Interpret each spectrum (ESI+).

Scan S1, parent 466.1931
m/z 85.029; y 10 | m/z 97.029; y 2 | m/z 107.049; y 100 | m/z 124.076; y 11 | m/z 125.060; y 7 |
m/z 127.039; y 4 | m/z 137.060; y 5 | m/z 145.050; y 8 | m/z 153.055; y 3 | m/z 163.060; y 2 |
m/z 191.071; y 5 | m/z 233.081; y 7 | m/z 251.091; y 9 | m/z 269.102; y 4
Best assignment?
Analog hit: Fructofuranosyl 6-O-(4-hydroxybenzoyl)-alpha-D-glucopyranoside | O=C(OCC1OC(OC2(CO)OC(CO)C(O)C2O)C(O)C(O)C1O)c1ccc(O)cc1 | [M+NH4]+ | delta -13.9793 | +H2 -O. So [M+NH4]+ of C19H28O12. The scaffold is a hypothesis. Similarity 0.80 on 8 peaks. RT = 1.9 min

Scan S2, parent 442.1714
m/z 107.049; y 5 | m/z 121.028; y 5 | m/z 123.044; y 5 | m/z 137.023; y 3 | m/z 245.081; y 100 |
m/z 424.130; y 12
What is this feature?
Ion C20H28NO10+, likely [M+NH4]+ of C20H24O10; structure open. RT = 2.5 min

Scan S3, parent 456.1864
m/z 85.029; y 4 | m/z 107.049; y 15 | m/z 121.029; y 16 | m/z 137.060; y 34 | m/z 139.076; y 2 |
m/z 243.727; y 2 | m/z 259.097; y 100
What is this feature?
Main product ions: 259.097 C15H15O4+, 137.060 C8H9O2+, 121.029 C7H5O2+, 107.049 C7H7O+. Ion C21H30NO10+, likely [M+NH4]+ of C21H26O10; structure open. RT = 2.1 min

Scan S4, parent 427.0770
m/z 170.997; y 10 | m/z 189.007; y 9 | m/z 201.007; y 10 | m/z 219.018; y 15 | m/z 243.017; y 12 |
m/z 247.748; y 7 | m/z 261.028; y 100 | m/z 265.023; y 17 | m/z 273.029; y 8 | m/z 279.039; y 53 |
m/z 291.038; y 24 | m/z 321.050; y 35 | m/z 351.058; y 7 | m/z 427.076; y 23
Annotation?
Not annotated. RT = 1.9 min

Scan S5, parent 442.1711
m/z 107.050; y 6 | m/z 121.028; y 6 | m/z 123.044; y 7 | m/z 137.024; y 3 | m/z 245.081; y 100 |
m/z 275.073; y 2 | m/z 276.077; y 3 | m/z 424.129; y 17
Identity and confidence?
Fragment formulas: 245.081 C14H13O4+, 123.044 C7H7O2+, 121.028 C7H5O2+, 107.050 C7H7O+. Ion C20H28NO10+, likely [M+NH4]+ of C20H24O10; structure open. RT = 2.0 min

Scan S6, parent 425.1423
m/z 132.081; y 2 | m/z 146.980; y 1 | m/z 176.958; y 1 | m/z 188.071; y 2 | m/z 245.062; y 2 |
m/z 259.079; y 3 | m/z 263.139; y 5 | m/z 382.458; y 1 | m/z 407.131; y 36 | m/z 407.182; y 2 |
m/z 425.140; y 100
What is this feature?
Ion C18H26NaO10+, likely [M+Na]+ of C18H26O10; structure open. This ion alone may not settle the call. RT = 2.0 min

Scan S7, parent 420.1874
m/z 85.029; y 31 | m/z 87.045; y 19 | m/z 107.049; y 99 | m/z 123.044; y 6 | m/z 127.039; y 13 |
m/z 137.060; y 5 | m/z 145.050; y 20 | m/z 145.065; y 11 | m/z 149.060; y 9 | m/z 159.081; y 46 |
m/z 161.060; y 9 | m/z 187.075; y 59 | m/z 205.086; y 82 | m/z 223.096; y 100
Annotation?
Fragments: 223.096 C12H15O4+, 205.086 C12H13O3+, 107.049 C7H7O+. Ion C18H30NO10+, likely [M+NH4]+ of C18H26O10; structure open. RT = 1.9 min

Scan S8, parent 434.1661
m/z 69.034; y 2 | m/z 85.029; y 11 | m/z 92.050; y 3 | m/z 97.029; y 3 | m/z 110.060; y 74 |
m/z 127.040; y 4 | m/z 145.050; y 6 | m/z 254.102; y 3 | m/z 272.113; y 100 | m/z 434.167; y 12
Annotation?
Fragments: 272.113 C12H18NO6+, 145.050 C6H9O4+, 127.040 C6H7O3+, 110.060 C6H8NO+, 97.029 C5H5O2+, 85.029 C4H5O2+. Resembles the [M+H]+ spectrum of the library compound (OCC(O)C(OC1OC(CO)C(O)C(O)C1O)C(O)C(O)CNc1ccc(O)cc1, m/z 436.1813); the precursor differs by -H2. So [M+H]+ of C18H27NO11. Treat the relationship as a lead only. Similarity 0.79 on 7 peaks. RT = 1.8 min

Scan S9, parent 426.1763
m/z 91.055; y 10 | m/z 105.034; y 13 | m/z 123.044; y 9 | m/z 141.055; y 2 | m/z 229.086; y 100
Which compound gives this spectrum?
Assigned ions: 229.086 C14H13O3+, 105.034 C7H5O+. Ion C20H28NO9+, likely [M+NH4]+ of C20H24O9; structure open. RT = 2.4 min

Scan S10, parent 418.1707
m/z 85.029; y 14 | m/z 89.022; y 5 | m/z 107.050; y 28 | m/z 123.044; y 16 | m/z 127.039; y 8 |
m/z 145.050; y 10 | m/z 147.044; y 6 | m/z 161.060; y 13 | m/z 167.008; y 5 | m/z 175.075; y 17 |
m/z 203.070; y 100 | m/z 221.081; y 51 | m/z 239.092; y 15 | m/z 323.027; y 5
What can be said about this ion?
Ion C18H28NO10+, likely [M+NH4]+ of C18H24O10; structure open. RT = 2.3 min

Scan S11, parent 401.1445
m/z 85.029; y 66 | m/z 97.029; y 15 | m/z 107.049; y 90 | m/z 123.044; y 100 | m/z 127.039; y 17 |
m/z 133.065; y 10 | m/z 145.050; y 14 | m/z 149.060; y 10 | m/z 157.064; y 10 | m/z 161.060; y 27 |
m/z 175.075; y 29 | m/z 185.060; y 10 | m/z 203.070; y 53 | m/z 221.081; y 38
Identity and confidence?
The ion is C18H25O10+. RT = 2.3 min.
Structure candidates for C18H26O11 [M+H-H2O]+, most likely first: OCC1OC(OC2C(CO)OC(c3ccc(O)cc3)C(O)C2O)C(O)C(O)C1O (in silico), p=0.08; OCC1OC(OC2C(Oc3ccccc3)OC(CO)C(O)C2O)C(O)C(O)C1O, p=0.04; OCC1OC(OCC2OC(c3ccc(O)cc3)C(O)C(O)C2O)C(O)C(O)C1O (in silico), p=0.04; OCC1OC(OC2C(O)C(CO)OC(c3ccc(O)cc3)C2O)C(O)C(O)C1O, p=0.04; other, p=0.80

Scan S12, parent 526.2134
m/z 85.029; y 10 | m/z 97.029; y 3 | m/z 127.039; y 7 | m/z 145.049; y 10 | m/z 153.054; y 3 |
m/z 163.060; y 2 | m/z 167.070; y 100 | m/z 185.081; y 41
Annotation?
Fragments: 185.081 C9H13O4+, 167.070 C9H11O3+, 145.049 C6H9O4+, 127.039 C6H7O3+, 85.029 C4H5O2+. The ion is C21H36NO14+. RT = 2.4 min

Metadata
Source: Vanilla planifolia
Instrument: Orbitrap Fusion
Run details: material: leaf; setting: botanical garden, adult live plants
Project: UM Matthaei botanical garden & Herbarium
